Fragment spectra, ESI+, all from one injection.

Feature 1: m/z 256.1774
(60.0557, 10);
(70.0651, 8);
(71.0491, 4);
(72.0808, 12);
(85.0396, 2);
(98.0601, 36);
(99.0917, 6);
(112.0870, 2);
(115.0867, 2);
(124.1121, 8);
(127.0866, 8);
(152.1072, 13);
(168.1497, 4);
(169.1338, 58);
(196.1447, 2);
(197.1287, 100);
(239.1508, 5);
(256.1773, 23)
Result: The ion is C11H22N5O2+. Class: Carboxylic acids and derivatives. Confidence 0.99. Observed at 84 s.
Peak formulas, by exact mass: m/z 70.0651 C4H8N+; m/z 71.0491 C4H7O+; m/z 72.0808 C4H10N+; m/z 98.0601 C5H8NO+; m/z 99.0917 C5H11N2+; m/z 124.1121 C8H14N+; m/z 127.0866 C6H11N2O+; m/z 152.1072 C9H14NO+; m/z 169.1338 C9H17N2O+ (loss of C2H5N3O); m/z 197.1287 C10H17N2O2+ (loss of CH5N3); m/z 239.1508 C11H19N4O2+ (loss of NH3); m/z 256.1773 C11H22N5O2+ (precursor)

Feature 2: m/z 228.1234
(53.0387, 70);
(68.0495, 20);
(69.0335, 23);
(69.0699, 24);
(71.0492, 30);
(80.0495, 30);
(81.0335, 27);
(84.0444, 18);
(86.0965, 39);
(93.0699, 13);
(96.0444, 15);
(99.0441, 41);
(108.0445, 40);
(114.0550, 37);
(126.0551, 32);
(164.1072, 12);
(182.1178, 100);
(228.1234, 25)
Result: The ion is C11H18NO4+. Confidence 1.00. Observed at 85 s.
Peak formulas, by exact mass: m/z 53.0387 C4H5+; m/z 68.0495 C4H6N+; m/z 69.0335 C4H5O+; m/z 69.0699 C5H9+; m/z 71.0492 C4H7O+; m/z 80.0495 C5H6N+; m/z 81.0335 C5H5O+; m/z 84.0444 C4H6NO+; m/z 86.0965 C5H12N+; m/z 93.0699 C7H9+; m/z 96.0444 C5H6NO+; m/z 99.0441 C5H7O2+; m/z 108.0445 C6H6NO+; m/z 114.0550 C5H8NO2+; m/z 126.0551 C6H8NO2+; m/z 164.1072 C10H14NO+ (loss of CH2O2 + H2O); m/z 182.1178 C10H16NO2+ (loss of CH2O2); m/z 228.1234 C11H18NO4+ (precursor)

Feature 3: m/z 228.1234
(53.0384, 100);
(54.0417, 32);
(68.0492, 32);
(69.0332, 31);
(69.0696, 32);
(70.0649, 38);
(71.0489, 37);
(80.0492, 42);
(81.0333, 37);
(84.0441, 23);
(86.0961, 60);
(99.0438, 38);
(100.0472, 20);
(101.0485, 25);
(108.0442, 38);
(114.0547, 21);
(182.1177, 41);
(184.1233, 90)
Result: The ion is C11H18NO4+. Possibly formed in the source. Confidence 0.99. Observed at 85 s.
Peak formulas, by exact mass: m/z 53.0384 C4H5+; m/z 68.0492 C4H6N+; m/z 69.0332 C4H5O+; m/z 69.0696 C5H9+; m/z 70.0649 C4H8N+; m/z 71.0489 C4H7O+; m/z 80.0492 C5H6N+; m/z 81.0333 C5H5O+; m/z 84.0441 C4H6NO+; m/z 86.0961 C5H12N+; m/z 99.0438 C5H7O2+; m/z 108.0442 C6H6NO+; m/z 114.0547 C5H8NO2+; m/z 182.1177 C10H16NO2+ (loss of CH2O2)

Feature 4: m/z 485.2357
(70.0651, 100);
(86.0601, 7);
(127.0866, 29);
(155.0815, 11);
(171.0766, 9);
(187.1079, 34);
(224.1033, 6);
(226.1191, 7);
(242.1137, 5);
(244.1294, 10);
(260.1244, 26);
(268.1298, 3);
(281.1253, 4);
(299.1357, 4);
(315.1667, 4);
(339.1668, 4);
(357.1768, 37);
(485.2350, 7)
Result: Likely formula C20H32N6O8 ([M+H]+, ion C20H33N6O8+). Class: Polypeptides. Confidence 0.94. Observed at 86 s.
Peak formulas, by exact mass: m/z 70.0651 C4H8N+; m/z 86.0601 C4H8NO+; m/z 127.0866 C6H11N2O+; m/z 155.0815 C7H11N2O2+; m/z 171.0766 C7H11N2O3+; m/z 187.1079 C8H15N2O3+; m/z 224.1033 C10H14N3O3+; m/z 226.1191 C10H16N3O3+; m/z 242.1137 C10H16N3O4+; m/z 244.1294 C10H18N3O4+; m/z 260.1244 C10H18N3O5+; m/z 357.1768 C15H25N4O6+; m/z 485.2350 C20H33N6O8+ (precursor)

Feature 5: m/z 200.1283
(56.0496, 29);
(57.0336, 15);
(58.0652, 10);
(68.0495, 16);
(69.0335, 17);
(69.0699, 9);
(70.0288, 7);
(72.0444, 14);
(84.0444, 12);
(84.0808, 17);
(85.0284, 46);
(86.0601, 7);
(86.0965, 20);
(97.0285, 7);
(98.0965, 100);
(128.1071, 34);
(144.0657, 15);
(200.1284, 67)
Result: The ion is C10H18NO3+. Confidence 0.98. Observed at 87 s.
Peak formulas, by exact mass: m/z 56.0496 C3H6N+; m/z 57.0336 C3H5O+; m/z 58.0652 C3H8N+; m/z 68.0495 C4H6N+; m/z 69.0335 C4H5O+; m/z 69.0699 C5H9+; m/z 70.0288 C3H4NO+; m/z 72.0444 C3H6NO+; m/z 84.0444 C4H6NO+; m/z 84.0808 C5H10N+; m/z 85.0284 C4H5O2+; m/z 86.0601 C4H8NO+; m/z 86.0965 C5H12N+; m/z 97.0285 C5H5O2+; m/z 98.0965 C6H12N+; m/z 128.1071 C7H14NO+ (loss of C3H4O2); m/z 144.0657 C6H10NO3+ (loss of C4H8); m/z 200.1284 C10H18NO3+ (precursor)

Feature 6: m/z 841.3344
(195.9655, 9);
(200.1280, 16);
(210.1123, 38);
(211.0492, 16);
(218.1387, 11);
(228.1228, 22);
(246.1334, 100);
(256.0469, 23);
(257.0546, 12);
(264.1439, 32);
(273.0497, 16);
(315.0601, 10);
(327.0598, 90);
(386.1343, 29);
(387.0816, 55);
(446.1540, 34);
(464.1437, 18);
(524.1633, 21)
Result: Not annotated. Observed at 87 s.

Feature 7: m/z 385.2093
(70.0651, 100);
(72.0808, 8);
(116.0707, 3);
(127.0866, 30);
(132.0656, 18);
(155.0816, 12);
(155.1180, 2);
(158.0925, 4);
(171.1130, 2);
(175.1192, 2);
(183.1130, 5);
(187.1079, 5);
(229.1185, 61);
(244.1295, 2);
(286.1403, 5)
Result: Likely formula C17H28N4O6 ([M+H]+, ion C17H29N4O6+). Confidence 0.99. Observed at 87 s.
Possible structures for C17H28N4O6 [M+H]+ (probability): CC(C)C(N)C(=O)NCC(=O)N1CCCC1C(=O)N1CC(O)CC1C(=O)O (in silico), p=0.19; none of these, p=0.81
Peak formulas, by exact mass: m/z 70.0651 C4H8N+; m/z 72.0808 C4H10N+; m/z 127.0866 C6H11N2O+; m/z 132.0656 C5H10NO3+; m/z 155.0816 C7H11N2O2+; m/z 183.1130 C9H15N2O2+; m/z 187.1079 C8H15N2O3+; m/z 229.1185 C10H17N2O4+; m/z 286.1403 C12H20N3O5+ (loss of C5H9NO)

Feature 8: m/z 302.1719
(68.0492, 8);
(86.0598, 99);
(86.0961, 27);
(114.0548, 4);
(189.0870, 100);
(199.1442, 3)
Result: Likely formula C13H23N3O5 ([M+H]+, ion C13H24N3O5+). Class: Carboxylic acids and derivatives. Confidence 1.00. Observed at 87 s.
Possible structures for C13H23N3O5 [M+H]+ (probability): CC(C)CC(N)C(=O)N1CC(O)CC1C(=O)NCC(=O)O (in silico), p=0.09; CCC(C)C(N)C(=O)N1CC(O)CC1C(=O)NCC(=O)O (in silico), p=0.06; none of these, p=0.85
Peak formulas, by exact mass: m/z 68.0492 C4H6N+; m/z 86.0598 C4H8NO+; m/z 86.0961 C5H12N+; m/z 189.0870 C7H13N2O4+

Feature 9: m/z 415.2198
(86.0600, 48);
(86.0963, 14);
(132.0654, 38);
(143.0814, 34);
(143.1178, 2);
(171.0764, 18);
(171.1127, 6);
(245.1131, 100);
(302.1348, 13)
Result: Likely formula C18H30N4O7 ([M+H]+, ion C18H31N4O7+). Confidence 0.95. Observed at 88 s.
Possible structures for C18H30N4O7 [M+H]+ (probability): CCC(C)C(N)C(=O)NCC(=O)N1CC(O)CC1C(=O)N1CC(O)CC1C(=O)O (in silico), p=0.16; none of these, p=0.84
Peak formulas, by exact mass: m/z 86.0600 C4H8NO+; m/z 86.0963 C5H12N+; m/z 132.0654 C5H10NO3+; m/z 143.0814 C6H11N2O2+; m/z 171.0764 C7H11N2O3+; m/z 171.1127 C8H15N2O2+; m/z 245.1131 C10H17N2O5+; m/z 302.1348 C12H20N3O6+

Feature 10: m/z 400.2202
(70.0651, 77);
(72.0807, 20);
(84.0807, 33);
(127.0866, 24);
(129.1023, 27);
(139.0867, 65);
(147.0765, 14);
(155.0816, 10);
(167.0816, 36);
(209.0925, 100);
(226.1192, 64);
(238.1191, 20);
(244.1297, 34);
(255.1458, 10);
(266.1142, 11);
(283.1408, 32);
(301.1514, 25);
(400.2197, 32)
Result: Likely formula C17H29N5O6 ([M+H]+, ion C17H30N5O6+). Confidence 0.97. Observed at 88 s.
Peak formulas, by exact mass: m/z 70.0651 C4H8N+; m/z 72.0807 C4H10N+; m/z 84.0807 C5H10N+; m/z 127.0866 C6H11N2O+; m/z 129.1023 C6H13N2O+; m/z 139.0867 C7H11N2O+; m/z 147.0765 C5H11N2O3+; m/z 155.0816 C7H11N2O2+; m/z 167.0816 C8H11N2O2+; m/z 209.0925 C10H13N2O3+; m/z 226.1192 C10H16N3O3+; m/z 238.1191 C11H16N3O3+; m/z 244.1297 C10H18N3O4+; m/z 255.1458 C11H19N4O3+; m/z 266.1142 C12H16N3O4+; m/z 283.1408 C12H19N4O4+; m/z 301.1514 C12H21N4O5+ (loss of C5H9NO); m/z 400.2197 C17H30N5O6+ (precursor)

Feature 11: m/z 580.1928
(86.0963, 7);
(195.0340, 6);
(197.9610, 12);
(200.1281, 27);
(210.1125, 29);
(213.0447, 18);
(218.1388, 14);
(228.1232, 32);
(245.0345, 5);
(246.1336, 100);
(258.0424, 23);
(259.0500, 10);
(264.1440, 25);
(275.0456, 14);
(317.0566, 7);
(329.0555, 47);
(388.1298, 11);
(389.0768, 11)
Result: Not annotated. Observed at 89 s.

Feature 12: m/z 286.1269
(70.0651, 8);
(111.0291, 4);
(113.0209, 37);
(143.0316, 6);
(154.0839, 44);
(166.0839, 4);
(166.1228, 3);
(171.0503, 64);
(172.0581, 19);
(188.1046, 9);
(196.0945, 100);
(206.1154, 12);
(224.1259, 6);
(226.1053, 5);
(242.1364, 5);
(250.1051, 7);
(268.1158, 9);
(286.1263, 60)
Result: The ion is C11H21NNaO6+. Class: Carboxylic acids and derivatives. Confidence 0.94. Observed at 89 s.
Peak formulas, by exact mass: m/z 70.0651 C4H8N+; m/z 111.0291 C2H7O5+; m/z 113.0209 C3H6NaO3+; m/z 143.0316 C4H8NaO4+; m/z 154.0839 C6H13NNaO2+; m/z 166.0839 C7H13NNaO2+; m/z 172.0581 C5H11NNaO4+; m/z 196.0945 C8H15NNaO3+ (loss of C3H6O3); m/z 206.1154 C10H17NNaO2+ (loss of CH4O4); m/z 224.1259 C10H19NNaO3+ (loss of CH2O3); m/z 226.1053 C9H17NNaO4+ (loss of C2H4O2); m/z 242.1364 C10H21NNaO4+ (loss of CO2); m/z 268.1158 C11H19NNaO5+ (loss of H2O); m/z 286.1263 C11H21NNaO6+ (precursor)

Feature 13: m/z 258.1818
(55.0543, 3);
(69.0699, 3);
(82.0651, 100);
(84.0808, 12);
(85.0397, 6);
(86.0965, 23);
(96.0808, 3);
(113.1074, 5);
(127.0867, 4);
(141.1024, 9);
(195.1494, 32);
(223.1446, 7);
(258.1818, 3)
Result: Tentative composition C12H24N3O3+. Class: Carboxylic acids and derivatives. Confidence 0.66. Observed at 89 s.
Peak formulas, by exact mass: m/z 82.0651 C5H8N+; m/z 84.0808 C5H10N+; m/z 85.0397 C3H5N2O+; m/z 86.0965 C5H12N+; m/z 113.1074 C6H13N2+; m/z 127.0867 C6H11N2O+; m/z 141.1024 C7H13N2O+; m/z 195.1494 C11H19N2O+ (loss of CH5NO2); m/z 223.1446 C12H19N2O2+ (loss of H2O + NH3); m/z 258.1818 C12H24N3O3+ (precursor)

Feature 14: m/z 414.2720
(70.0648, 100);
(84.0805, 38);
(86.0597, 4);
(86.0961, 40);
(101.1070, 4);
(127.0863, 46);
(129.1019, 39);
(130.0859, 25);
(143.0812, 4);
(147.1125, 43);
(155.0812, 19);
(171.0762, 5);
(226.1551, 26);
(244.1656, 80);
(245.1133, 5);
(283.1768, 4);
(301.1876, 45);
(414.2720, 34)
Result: Likely formula C19H35N5O5 ([M+H]+, ion C19H36N5O5+). Class: Polypeptides. Confidence 1.00. Observed at 90 s.
Peak formulas, by exact mass: m/z 70.0648 C4H8N+; m/z 84.0805 C5H10N+; m/z 86.0961 C5H12N+; m/z 101.1070 C5H13N2+; m/z 127.0863 C6H11N2O+; m/z 129.1019 C6H13N2O+; m/z 130.0859 C6H12NO2+; m/z 147.1125 C6H15N2O2+; m/z 155.0812 C7H11N2O2+; m/z 171.0762 C7H11N2O3+; m/z 226.1551 C11H20N3O2+; m/z 244.1656 C11H22N3O3+; m/z 245.1133 C10H17N2O5+; m/z 283.1768 C13H23N4O3+; m/z 301.1876 C13H25N4O4+; m/z 414.2720 C19H36N5O5+ (precursor)

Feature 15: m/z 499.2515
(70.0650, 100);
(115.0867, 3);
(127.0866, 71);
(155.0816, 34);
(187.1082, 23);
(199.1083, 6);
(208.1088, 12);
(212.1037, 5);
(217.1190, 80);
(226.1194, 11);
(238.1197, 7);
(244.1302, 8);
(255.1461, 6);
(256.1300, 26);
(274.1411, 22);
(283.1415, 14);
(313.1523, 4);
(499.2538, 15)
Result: Likely formula C21H34N6O8 ([M+H]+, ion C21H35N6O8+). Class: Polypeptides. Confidence 0.98. Observed at 91 s.
Possible structures for C21H34N6O8 [M+H]+ (probability): CC(NC(=O)C1CCCN1C(=O)CN)C(=O)NCC(=O)N1CCCC1C(=O)NC(C(=O)O)C(C)O (in silico), p=0.11; none of these, p=0.89
Peak formulas, by exact mass: m/z 70.0650 C4H8N+; m/z 127.0866 C6H11N2O+; m/z 155.0816 C7H11N2O2+; m/z 187.1082 C8H15N2O3+; m/z 199.1083 C9H15N2O3+; m/z 208.1088 C10H14N3O2+; m/z 212.1037 C9H14N3O3+; m/z 226.1194 C10H16N3O3+; m/z 244.1302 C10H18N3O4+; m/z 255.1461 C11H19N4O3+; m/z 256.1300 C11H18N3O4+; m/z 283.1415 C14H21NO5+•; m/z 499.2538 C21H35N6O8+ (precursor)

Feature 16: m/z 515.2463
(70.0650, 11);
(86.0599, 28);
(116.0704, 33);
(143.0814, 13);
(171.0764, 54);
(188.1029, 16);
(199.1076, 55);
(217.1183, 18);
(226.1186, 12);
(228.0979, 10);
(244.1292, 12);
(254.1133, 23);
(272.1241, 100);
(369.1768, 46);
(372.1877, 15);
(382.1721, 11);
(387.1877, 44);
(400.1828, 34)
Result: Likely formula C21H34N6O9 ([M+H]+, ion C21H35N6O9+). Confidence 0.95. Observed at 91 s.
Peak formulas, by exact mass: m/z 70.0650 C4H8N+; m/z 86.0599 C4H8NO+; m/z 116.0704 C5H10NO2+; m/z 143.0814 C6H11N2O2+; m/z 171.0764 C7H11N2O3+; m/z 188.1029 C7H14N3O3+; m/z 199.1076 C9H15N2O3+; m/z 217.1183 C9H17N2O4+; m/z 226.1186 C10H16N3O3+; m/z 228.0979 C9H14N3O4+; m/z 244.1292 C10H18N3O4+; m/z 254.1133 C11H16N3O4+; m/z 272.1241 C11H18N3O5+; m/z 369.1768 C16H25N4O6+; m/z 372.1877 C15H26N5O6+; m/z 382.1721 C16H24N5O6+; m/z 387.1877 C16H27N4O7+; m/z 400.1828 C16H26N5O7+

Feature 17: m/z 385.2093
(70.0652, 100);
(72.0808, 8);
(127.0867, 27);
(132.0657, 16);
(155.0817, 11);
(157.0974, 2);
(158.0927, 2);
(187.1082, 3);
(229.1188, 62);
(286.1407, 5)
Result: Likely formula C17H28N4O6 ([M+H]+, ion C17H29N4O6+). Confidence 0.99. Observed at 91 s.
Possible structures for C17H28N4O6 [M+H]+ (probability): CC(C)C(N)C(=O)NCC(=O)N1CCCC1C(=O)N1CC(O)CC1C(=O)O (in silico), p=0.19; none of these, p=0.81
Peak formulas, by exact mass: m/z 70.0652 C4H8N+; m/z 72.0808 C4H10N+; m/z 127.0867 C6H11N2O+; m/z 132.0657 C5H10NO3+; m/z 155.0817 C7H11N2O2+; m/z 229.1188 C10H17N2O4+; m/z 286.1407 C12H20N3O5+ (loss of C5H9NO)

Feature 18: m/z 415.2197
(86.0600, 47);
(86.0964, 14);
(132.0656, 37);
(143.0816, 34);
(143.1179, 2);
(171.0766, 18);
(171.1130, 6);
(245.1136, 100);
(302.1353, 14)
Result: Likely formula C18H30N4O7 ([M+H]+, ion C18H31N4O7+). Confidence 0.95. Observed at 92 s.
Possible structures for C18H30N4O7 [M+H]+ (probability): CCC(C)C(N)C(=O)NCC(=O)N1CC(O)CC1C(=O)N1CC(O)CC1C(=O)O (in silico), p=0.16; none of these, p=0.84
Peak formulas, by exact mass: m/z 86.0600 C4H8NO+; m/z 86.0964 C5H12N+; m/z 132.0656 C5H10NO3+; m/z 143.0816 C6H11N2O2+; m/z 171.0766 C7H11N2O3+; m/z 171.1130 C8H15N2O2+; m/z 245.1136 C10H17N2O5+; m/z 302.1353 C12H20N3O6+

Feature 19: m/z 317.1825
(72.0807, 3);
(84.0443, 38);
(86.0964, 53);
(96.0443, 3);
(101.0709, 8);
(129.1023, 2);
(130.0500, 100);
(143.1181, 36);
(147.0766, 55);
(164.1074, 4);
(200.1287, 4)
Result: Likely formula C13H24N4O5 ([M+H]+, ion C13H25N4O5+). Confidence 0.99. Observed at 92 s.
Possible structures for C13H24N4O5 [M+H]+ (probability): Gly-Leu-Gln, CC(C)CC(NC(=O)CN)C(=O)NC(CCC(N)=O)C(=O)O, p=0.17; Gly-Ile-Gln, CCC(C)C(NC(=O)CN)C(=O)NC(CCC(N)=O)C(=O)O, p=0.12; none of these, p=0.71
Peak formulas, by exact mass: m/z 84.0443 C4H6NO+; m/z 86.0964 C5H12N+; m/z 101.0709 C4H9N2O+; m/z 130.0500 C5H8NO3+; m/z 143.1181 C7H15N2O+; m/z 147.0766 C5H11N2O3+

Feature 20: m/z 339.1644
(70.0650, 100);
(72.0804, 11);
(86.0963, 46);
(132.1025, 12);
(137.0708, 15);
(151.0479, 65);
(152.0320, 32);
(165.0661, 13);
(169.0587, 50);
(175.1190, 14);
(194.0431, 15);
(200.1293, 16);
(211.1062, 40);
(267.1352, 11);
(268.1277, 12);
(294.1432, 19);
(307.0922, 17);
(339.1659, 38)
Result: Likely formula C13H24N4O5 ([M+Na]+, ion C13H24N4NaO5+). Another ion of the same compound would help confirm this. Confidence 0.93. Observed at 93 s.
Peak formulas, by exact mass: m/z 70.0650 C4H8N+; m/z 72.0804 C4H10N+; m/z 86.0963 C5H12N+; m/z 132.1025 C6H14NO2+; m/z 137.0708 C7H9N2O+; m/z 151.0479 C5H8N2NaO2+; m/z 152.0320 C5H7NNaO3+; m/z 165.0661 C8H9N2O2+; m/z 169.0587 C5H10N2NaO3+; m/z 175.1190 C6H15N4O2+; m/z 194.0431 C7H9NNaO4+; m/z 200.1293 C11H17N2Na+•; m/z 211.1062 C8H16N2NaO3+; m/z 268.1277 C10H19N3NaO4+ (loss of C3H5NO); m/z 294.1432 C12H21N3NaO4+ (loss of CH3NO); m/z 339.1659 C13H24N4NaO5+ (precursor)

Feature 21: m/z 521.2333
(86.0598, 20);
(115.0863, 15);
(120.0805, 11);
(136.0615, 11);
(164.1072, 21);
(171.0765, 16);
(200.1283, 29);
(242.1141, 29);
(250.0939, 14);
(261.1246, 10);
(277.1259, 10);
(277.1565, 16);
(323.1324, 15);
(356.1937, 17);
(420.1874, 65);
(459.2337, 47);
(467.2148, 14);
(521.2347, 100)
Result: Likely formula C21H34N6O8 ([M+Na]+, ion C21H34N6NaO8+). Class: Polypeptides. Another ion of the same compound would help confirm this. Confidence 0.92. Observed at 94 s.
Peak formulas, by exact mass: m/z 86.0598 C4H8NO+; m/z 115.0863 C5H11N2O+; m/z 120.0805 C8H10N+; m/z 136.0615 C5H6N5+; m/z 164.1072 C10H14NO+; m/z 171.0765 C7H11N2O3+; m/z 200.1283 C10H18NO3+; m/z 242.1141 C10H16N3O4+; m/z 250.0939 C10H12N5O3+; m/z 261.1246 C17H18NaO+; m/z 420.1874 C19H26N5O6+; m/z 459.2337 C20H32N6NaO5+ (loss of CH2O3); m/z 467.2148 C21H31N4O8+ (loss of H3N2Na); m/z 521.2347 C21H34N6NaO8+ (precursor)

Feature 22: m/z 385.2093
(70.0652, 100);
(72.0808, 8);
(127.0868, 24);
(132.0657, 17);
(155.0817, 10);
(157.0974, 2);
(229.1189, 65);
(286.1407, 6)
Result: Likely formula C17H28N4O6 ([M+H]+, ion C17H29N4O6+). Confidence 0.99. Observed at 95 s.
Possible structures for C17H28N4O6 [M+H]+ (probability): CC(C)C(N)C(=O)NCC(=O)N1CCCC1C(=O)N1CC(O)CC1C(=O)O (in silico), p=0.19; none of these, p=0.81
Peak formulas, by exact mass: m/z 70.0652 C4H8N+; m/z 72.0808 C4H10N+; m/z 127.0868 C6H11N2O+; m/z 132.0657 C5H10NO3+; m/z 155.0817 C7H11N2O2+; m/z 229.1189 C10H17N2O4+; m/z 286.1407 C12H20N3O5+ (loss of C5H9NO)

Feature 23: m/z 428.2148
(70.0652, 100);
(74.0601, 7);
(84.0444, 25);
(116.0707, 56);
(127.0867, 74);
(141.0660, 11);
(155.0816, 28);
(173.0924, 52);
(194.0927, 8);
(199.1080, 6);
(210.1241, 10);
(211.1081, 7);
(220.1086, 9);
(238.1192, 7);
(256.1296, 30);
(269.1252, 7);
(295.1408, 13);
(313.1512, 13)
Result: Likely formula C18H29N5O7 ([M+H]+, ion C18H30N5O7+). Class: Polypeptides. Confidence 0.97. Observed at 97 s.
Possible structures for C18H29N5O7 [M+H]+ (probability): CC(O)C(NC(=O)C1CCCN1C(=O)CN)C(=O)NCC(=O)N1CCCC1C(=O)O (in silico), p=0.18; none of these, p=0.82
Peak formulas, by exact mass: m/z 70.0652 C4H8N+; m/z 74.0601 C3H8NO+; m/z 84.0444 C4H6NO+; m/z 116.0707 C5H10NO2+; m/z 127.0867 C6H11N2O+; m/z 141.0660 C6H9N2O2+; m/z 155.0816 C7H11N2O2+; m/z 173.0924 C7H13N2O3+; m/z 194.0927 C9H12N3O2+; m/z 199.1080 C9H15N2O3+; m/z 210.1241 C10H16N3O2+; m/z 211.1081 C10H15N2O3+; m/z 220.1086 C11H14N3O2+; m/z 238.1192 C11H16N3O3+; m/z 256.1296 C11H18N3O4+; m/z 269.1252 C11H17N4O4+; m/z 295.1408 C13H19N4O4+; m/z 313.1512 C13H21N4O5+

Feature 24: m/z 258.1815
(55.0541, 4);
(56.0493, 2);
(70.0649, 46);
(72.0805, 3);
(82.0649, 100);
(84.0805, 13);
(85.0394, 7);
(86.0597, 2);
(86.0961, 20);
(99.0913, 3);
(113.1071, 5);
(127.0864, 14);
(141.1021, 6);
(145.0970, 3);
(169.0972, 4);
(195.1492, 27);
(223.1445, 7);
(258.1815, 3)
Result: Tentative composition C12H24N3O3+. Class: Carboxylic acids and derivatives. Confidence 0.66. Observed at 98 s.
Peak formulas, by exact mass: m/z 70.0649 C4H8N+; m/z 82.0649 C5H8N+; m/z 84.0805 C5H10N+; m/z 85.0394 C3H5N2O+; m/z 86.0961 C5H12N+; m/z 113.1071 C6H13N2+; m/z 127.0864 C6H11N2O+; m/z 141.1021 C7H13N2O+; m/z 169.0972 C8H13N2O2+ (loss of C4H11NO); m/z 195.1492 C11H19N2O+ (loss of CH5NO2); m/z 223.1445 C12H19N2O2+ (loss of H2O + NH3); m/z 258.1815 C12H24N3O3+ (precursor)

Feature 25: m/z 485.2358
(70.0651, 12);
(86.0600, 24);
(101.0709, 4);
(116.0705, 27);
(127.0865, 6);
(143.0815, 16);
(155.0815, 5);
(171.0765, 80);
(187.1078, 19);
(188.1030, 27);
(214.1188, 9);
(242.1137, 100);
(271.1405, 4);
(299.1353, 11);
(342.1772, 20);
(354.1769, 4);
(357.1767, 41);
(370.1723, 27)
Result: Likely formula C20H32N6O8 ([M+H]+, ion C20H33N6O8+). Confidence 0.99. Observed at 99 s.
Peak formulas, by exact mass: m/z 70.0651 C4H8N+; m/z 86.0600 C4H8NO+; m/z 116.0705 C5H10NO2+; m/z 127.0865 C6H11N2O+; m/z 143.0815 C6H11N2O2+; m/z 155.0815 C7H11N2O2+; m/z 171.0765 C7H11N2O3+; m/z 187.1078 C8H15N2O3+; m/z 188.1030 C7H14N3O3+; m/z 214.1188 C9H16N3O3+; m/z 242.1137 C10H16N3O4+; m/z 299.1353 C12H19N4O5+; m/z 342.1772 C14H24N5O5+; m/z 354.1769 C15H24N5O5+; m/z 357.1767 C15H25N4O6+; m/z 370.1723 C15H24N5O6+

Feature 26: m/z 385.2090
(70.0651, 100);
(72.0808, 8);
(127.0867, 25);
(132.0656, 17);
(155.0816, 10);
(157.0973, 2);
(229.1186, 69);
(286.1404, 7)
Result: Likely formula C17H28N4O6 ([M+H]+, ion C17H29N4O6+). Confidence 0.99. Observed at 99 s.
Possible structures for C17H28N4O6 [M+H]+ (probability): CC(C)C(N)C(=O)NCC(=O)N1CCCC1C(=O)N1CC(O)CC1C(=O)O (in silico), p=0.19; none of these, p=0.81
Peak formulas, by exact mass: m/z 70.0651 C4H8N+; m/z 72.0808 C4H10N+; m/z 127.0867 C6H11N2O+; m/z 132.0656 C5H10NO3+; m/z 155.0816 C7H11N2O2+; m/z 229.1186 C10H17N2O4+; m/z 286.1404 C12H20N3O5+ (loss of C5H9NO)

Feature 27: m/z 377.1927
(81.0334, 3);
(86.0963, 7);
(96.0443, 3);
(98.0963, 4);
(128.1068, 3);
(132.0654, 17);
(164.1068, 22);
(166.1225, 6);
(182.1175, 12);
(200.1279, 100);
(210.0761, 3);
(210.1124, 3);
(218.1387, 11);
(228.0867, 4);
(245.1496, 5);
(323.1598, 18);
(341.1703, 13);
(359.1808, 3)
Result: Likely formula C16H28N2O8 ([M+H]+, ion C16H29N2O8+). Confidence 0.81. Observed at 101 s.
Peak formulas, by exact mass: m/z 86.0963 C5H12N+; m/z 132.0654 C5H10NO3+; m/z 164.1068 C10H14NO+; m/z 166.1225 C10H16NO+; m/z 182.1175 C10H16NO2+; m/z 200.1279 C10H18NO3+; m/z 218.1387 C10H20NO4+; m/z 245.1496 C11H21N2O4+; m/z 323.1598 C16H23N2O5+ (loss of 3 H2O); m/z 341.1703 C16H25N2O6+ (loss of 2 H2O)

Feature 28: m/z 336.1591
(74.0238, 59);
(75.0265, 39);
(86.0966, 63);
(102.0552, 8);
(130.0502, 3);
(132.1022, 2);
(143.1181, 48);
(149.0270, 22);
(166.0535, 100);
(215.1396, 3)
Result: Likely formula C13H25N3O5S ([M+H]+, ion C13H26N3O5S+). Class: Polypeptides. Confidence 0.98. Observed at 101 s.
Possible structures for C13H25N3O5S [M+H]+ (probability): CC(C)CC(NC(=O)CN)C(=O)NC(CCS(C)=O)C(=O)O (in silico), p=0.05; CCC(C)C(NC(=O)CN)C(=O)NC(CCS(C)=O)C(=O)O (in silico), p=0.05; none of these, p=0.90
Peak formulas, by exact mass: m/z 74.0238 C2H4NO2+; m/z 75.0265 C3H7S+; m/z 86.0966 C5H12N+; m/z 102.0552 C4H8NO2+; m/z 143.1181 C7H15N2O+; m/z 149.0270 C5H9O3S+; m/z 166.0535 C5H12NO3S+

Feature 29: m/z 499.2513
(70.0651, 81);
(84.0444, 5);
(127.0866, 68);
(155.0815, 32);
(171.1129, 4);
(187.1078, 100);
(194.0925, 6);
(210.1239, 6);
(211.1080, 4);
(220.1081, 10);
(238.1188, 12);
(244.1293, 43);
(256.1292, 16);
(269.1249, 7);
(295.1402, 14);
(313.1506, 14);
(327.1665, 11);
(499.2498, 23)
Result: Likely formula C21H34N6O8 ([M+H]+, ion C21H35N6O8+). Class: Polypeptides. Confidence 0.99. Observed at 102 s.
Possible structures for C21H34N6O8 [M+H]+ (probability): CC(NC(=O)C1CCCN1C(=O)CNC(=O)C(NC(=O)C1CCCN1C(=O)CN)C(C)O)C(=O)O (in silico), p=0.18; none of these, p=0.82
Peak formulas, by exact mass: m/z 70.0651 C4H8N+; m/z 84.0444 C4H6NO+; m/z 127.0866 C6H11N2O+; m/z 155.0815 C7H11N2O2+; m/z 171.1129 C8H15N2O2+; m/z 187.1078 C8H15N2O3+; m/z 194.0925 C9H12N3O2+; m/z 210.1239 C10H16N3O2+; m/z 211.1080 C10H15N2O3+; m/z 220.1081 C11H14N3O2+; m/z 238.1188 C11H16N3O3+; m/z 244.1293 C10H18N3O4+; m/z 256.1292 C11H18N3O4+; m/z 269.1249 C11H17N4O4+; m/z 295.1402 C13H19N4O4+; m/z 313.1506 C13H21N4O5+; m/z 327.1665 C14H23N4O5+; m/z 499.2498 C21H35N6O8+ (precursor)

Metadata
Organism or sample type: Burkholderia
MS platform: Orbitrap ID-X
Preparation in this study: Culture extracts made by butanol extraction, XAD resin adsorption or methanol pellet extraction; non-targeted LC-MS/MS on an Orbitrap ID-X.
Run details: method: Orbitrap ID-X LC-MS/MS; extract: butanol; medium: 2S4G
Study: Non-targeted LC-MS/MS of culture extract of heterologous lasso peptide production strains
